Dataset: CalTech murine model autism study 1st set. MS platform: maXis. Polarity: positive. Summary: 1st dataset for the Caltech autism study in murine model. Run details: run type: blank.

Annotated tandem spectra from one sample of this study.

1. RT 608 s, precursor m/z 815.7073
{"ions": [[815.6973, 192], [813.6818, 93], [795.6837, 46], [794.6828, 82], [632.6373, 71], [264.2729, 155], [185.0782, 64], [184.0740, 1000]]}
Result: Lipid SM 42:1;O2 (C47H95N2O6P, [M+H]+); chains and positions are not fixed.

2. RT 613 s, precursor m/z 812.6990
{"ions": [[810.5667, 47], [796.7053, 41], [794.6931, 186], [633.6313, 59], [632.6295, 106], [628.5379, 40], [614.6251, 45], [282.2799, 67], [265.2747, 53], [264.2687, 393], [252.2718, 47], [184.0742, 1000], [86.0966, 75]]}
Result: hexosylceramide; HexCer 18:1;O2/24:0; C48H93NO8; [M+H]+.
Annotated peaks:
  633.6313 C46H81+
  632.6295 C42H82NO2+
  614.6251 C42H80NO+
  282.2799 C18H36NO+
  264.2687 C18H34N+

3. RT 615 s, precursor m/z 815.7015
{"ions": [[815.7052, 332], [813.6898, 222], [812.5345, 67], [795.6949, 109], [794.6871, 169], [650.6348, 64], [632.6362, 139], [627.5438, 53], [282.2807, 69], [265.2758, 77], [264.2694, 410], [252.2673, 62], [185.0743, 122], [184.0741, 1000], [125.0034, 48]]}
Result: [M+H]+ of SM 42:1;O2, C47H95N2O6P (rule-based lipid annotation). Only the total of carbons and double bonds is known.
Annotated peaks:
  815.7052 C47H96N2O6P+ (precursor)
  627.5438 C38H76O4P+
  264.2694 C18H34N+
  252.2673 C17H34N+
  184.0741 C12H10NO+

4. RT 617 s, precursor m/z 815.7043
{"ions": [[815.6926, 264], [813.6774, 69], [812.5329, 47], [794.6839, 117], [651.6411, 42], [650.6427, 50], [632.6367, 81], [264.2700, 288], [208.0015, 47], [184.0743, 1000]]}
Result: Lipid SM 42:1;O2 (C47H95N2O6P, [M+H]+); chains and positions are not fixed.
Annotated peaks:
  815.6926 C47H96N2O6P+ (precursor)
  650.6427 C42H84NO3+
  184.0743 C12H10NO+

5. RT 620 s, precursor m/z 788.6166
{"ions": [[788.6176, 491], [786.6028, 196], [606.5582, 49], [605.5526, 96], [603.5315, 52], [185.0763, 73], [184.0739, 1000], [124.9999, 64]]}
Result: [M+H]+ of PC 36:1, C44H86NO8P (rule-based lipid annotation).
Annotated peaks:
  788.6176 C44H87NO8P+ (precursor)
  603.5315 C39H71O4+
  124.9999 C2H6O4P+

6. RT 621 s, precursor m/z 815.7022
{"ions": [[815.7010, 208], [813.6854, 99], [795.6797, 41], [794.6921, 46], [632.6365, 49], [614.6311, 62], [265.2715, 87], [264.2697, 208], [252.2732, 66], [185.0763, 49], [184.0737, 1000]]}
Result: Fragments are those of a sphingomyelin. Mass fits SM 42:1;O2, C47H95N2O6P, as [M+H]+.

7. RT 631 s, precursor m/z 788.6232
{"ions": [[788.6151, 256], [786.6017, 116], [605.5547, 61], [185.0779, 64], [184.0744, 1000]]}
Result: Ion C44H87NO8P+, likely [M+H]+ of C44H86NO8P; structure open. Class: Glycerophospholipids.
Annotated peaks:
  788.6151 C44H87NO8P+ (precursor)
  184.0744 C12H10NO+

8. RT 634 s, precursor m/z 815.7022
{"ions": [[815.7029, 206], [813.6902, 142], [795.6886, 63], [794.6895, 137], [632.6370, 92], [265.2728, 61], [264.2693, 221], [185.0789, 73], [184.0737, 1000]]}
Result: sphingomyelin; SM 42:1;O2; C47H95N2O6P; [M+H]+.
Annotated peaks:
  815.7029 C47H96N2O6P+ (precursor)
  264.2693 C18H34N+

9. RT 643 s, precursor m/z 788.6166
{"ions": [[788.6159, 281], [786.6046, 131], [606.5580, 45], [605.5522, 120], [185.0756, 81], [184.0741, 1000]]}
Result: PC 36:1, C44H86NO8P, [M+H]+; phosphatidylcholine by its class-specific fragments.
Annotated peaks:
  788.6159 C44H87NO8P+ (precursor)
  184.0741 C12H10NO+

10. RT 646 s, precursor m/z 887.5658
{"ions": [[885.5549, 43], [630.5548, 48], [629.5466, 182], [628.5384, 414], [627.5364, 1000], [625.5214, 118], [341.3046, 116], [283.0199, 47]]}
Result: Ion C47H84O13P+, likely [M+H]+ of C47H83O13P; structure open. Class: Glycerophospholipids.
Annotated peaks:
  629.5466 C41H73O4+
  627.5364 C41H71O4+
  625.5214 C41H69O4+
  341.3046 C21H41O3+
  283.0199 C8H12O9P+

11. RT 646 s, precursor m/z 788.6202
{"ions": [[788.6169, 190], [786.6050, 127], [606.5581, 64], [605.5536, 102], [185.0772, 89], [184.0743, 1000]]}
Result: Ion C44H87NO8P+, likely [M+H]+ of C44H86NO8P; structure open. Class: Glycerophospholipids.
Annotated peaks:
  788.6169 C44H87NO8P+ (precursor)
  605.5536 C42H71NO+•
  184.0743 C12H10NO+

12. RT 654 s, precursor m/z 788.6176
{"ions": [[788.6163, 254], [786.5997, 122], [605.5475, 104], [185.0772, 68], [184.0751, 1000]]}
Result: Ion C44H87NO8P+, likely [M+H]+ of C44H86NO8P; structure open. Class: Glycerophospholipids.
Annotated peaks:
  788.6163 C44H87NO8P+ (precursor)
  605.5475 C39H73O4+
  184.0751 C12H10NO+

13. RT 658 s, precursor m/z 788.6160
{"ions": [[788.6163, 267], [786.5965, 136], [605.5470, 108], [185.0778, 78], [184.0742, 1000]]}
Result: Level 3: PC 36:1 | C44H86NO8P | [M+H]+.
Annotated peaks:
  788.6163 C44H87NO8P+ (precursor)
  605.5470 C39H73O4+
  184.0742 C12H10NO+

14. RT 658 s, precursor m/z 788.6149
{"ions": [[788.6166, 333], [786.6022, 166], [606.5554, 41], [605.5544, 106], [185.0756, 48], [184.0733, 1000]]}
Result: Lipid: PC 36:1 (C44H86NO8P, [M+H]+).
Annotated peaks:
  788.6166 C44H87NO8P+ (precursor)
  605.5544 C42H71NO+•
  184.0733 C5H15NO4P+

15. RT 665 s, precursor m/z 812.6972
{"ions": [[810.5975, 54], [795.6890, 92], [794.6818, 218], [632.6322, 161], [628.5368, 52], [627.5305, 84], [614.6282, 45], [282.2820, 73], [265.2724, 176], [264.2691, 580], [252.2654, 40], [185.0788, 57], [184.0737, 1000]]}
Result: [M+H]+ of HexCer 18:1;O2/24:0, C48H93NO8 (rule-based lipid annotation).
Annotated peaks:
  794.6818 C48H92NO7+ (H2O lost)
  632.6322 C42H82NO2+
  264.2691 C18H34N+

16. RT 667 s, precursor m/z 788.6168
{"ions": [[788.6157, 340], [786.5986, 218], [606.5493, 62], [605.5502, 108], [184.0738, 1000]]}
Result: Lipid: PC 36:1 (C44H86NO8P, [M+H]+).
Annotated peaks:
  788.6157 C44H87NO8P+ (precursor)
  605.5502 C39H73O4+

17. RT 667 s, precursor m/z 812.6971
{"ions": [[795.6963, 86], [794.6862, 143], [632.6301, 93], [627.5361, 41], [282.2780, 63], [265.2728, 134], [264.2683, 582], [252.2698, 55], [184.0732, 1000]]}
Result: hexosylceramide; HexCer 18:1;O2/24:0; C48H93NO8; [M+H]+.
Annotated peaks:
  794.6862 C48H92NO7+ (H2O lost)
  632.6301 C42H82NO2+
  282.2780 C18H36NO+
  264.2683 C18H34N+

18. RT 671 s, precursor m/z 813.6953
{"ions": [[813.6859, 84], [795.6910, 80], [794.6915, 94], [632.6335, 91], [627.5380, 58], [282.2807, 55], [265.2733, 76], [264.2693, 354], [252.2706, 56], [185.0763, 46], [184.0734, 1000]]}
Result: Formula C47H92N2O8 ([M+H]+), rings plus double bonds: 3. No structure assigned.
Annotated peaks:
  813.6859 C47H93N2O8+ (precursor)
  632.6335 C42H82NO2+
  264.2693 C18H34N+
  184.0734 C9H12O4+•
